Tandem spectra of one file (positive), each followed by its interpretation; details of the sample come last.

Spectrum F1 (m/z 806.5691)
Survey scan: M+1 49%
++++ (>60%): 184.0733 [C5H15NO4P+]
+ (<5%): 86.0963
Annotation: [M+H]+ of PC 38:6, C46H80NO8P. RT 9.7 min. CE 30.

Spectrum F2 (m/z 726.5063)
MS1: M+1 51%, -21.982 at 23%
++++ (>60%): 585.4868 [C38H65O4+]
++ (5-25%): 81.0699 [C6H9+] 93.0703 [C7H9+] 95.0855 [C7H11+] 97.1014 [C7H13+] 101.0590 [C5H9O2+] 106.9015 107.0856 [C8H11+] 109.1010 [C8H13+] 121.1013 [C9H13+] 123.1172 [C9H15+] 135.1170 [C10H15+] 163.1485 [C12H19+] 186.0651 255.1550 325.2754 586.4952 [C34H69NO4P+]
+ (<5%): 381.3982 660.0499
Annotation: Fragments are those of a phosphatidylethanolamine. Mass fits PE 35:4, C40H72NO8P, as [M+H]+. RT 9.7 min. CE 30.

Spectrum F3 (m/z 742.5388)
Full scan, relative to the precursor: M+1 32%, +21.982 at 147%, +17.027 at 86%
++++ (>60%): 184.0732 [C5H15NO4P+] 573.4878 [C37H65O4+]
+++ (25-60%): 570.5496
++ (5-25%): 109.1010 [C8H13+] 226.2039
Annotation: Composition C41H77NO8P+; not identified further. RT 9.6 min. CE 30.

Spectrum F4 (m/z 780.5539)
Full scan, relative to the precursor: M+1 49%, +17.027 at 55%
++++ (>60%): 184.0732 [C5H15NO4P+]
+ (<5%): 86.0961
Annotation: Ion C44H79NO8P+, likely [M+H]+ of C44H78NO8P; structure open. RT 9.7 min. CE 30.

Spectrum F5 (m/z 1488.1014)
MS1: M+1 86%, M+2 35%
++++ (>60%): 184.0732 [C5H15NO4P+]
++ (5-25%): 744.5536
+ (<5%): 185.0771
Annotation: Tentative composition C82H157N2O16P2+. RT 9.6 min. CE 30.

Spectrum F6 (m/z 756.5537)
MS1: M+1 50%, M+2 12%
++++ (>60%): 184.0734 [C5H15NO4P+]
+ (<5%): 86.0962
Annotation: Ion C42H79NO8P+, likely [M+H]+ of C42H78NO8P; structure open. RT 9.6 min. CE 30.

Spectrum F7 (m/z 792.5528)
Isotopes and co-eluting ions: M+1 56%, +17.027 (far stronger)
++++ (>60%): 184.0732 [C5H15NO4P+]
++ (5-25%): 86.0964 [C5H12N+] 184.0524 337.2741 623.5067
+ (<5%): 95.0855 170.0581 [C4H13NO4P+] 208.1299 435.1727 502.3278
Annotation: Composition C45H79NO8P+; not identified further. RT 9.6 min. CE 30.

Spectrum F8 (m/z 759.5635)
++++ (>60%): 184.0732 [C5H15NO4P+]
+++ (25-60%): 185.0764 570.5442 [C35H72NO4+]
++ (5-25%): 186.0780 703.0009
Annotation: Composition C41H80N2O8P+; not identified further. Another ion of the same compound would help confirm this. RT 9.6 min. CE 30.

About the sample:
Sample origin: Caenorhabditis elegans
Instrument: Thermo Orbitrap ID-X Tribrid
Medium: NGM plates with OP50, 51 mM NaCl
Method: positive mode lipidomics, C18
Genotype: wild type
Time: day 1 adult
Material: whole worms (day 1 adults)
Run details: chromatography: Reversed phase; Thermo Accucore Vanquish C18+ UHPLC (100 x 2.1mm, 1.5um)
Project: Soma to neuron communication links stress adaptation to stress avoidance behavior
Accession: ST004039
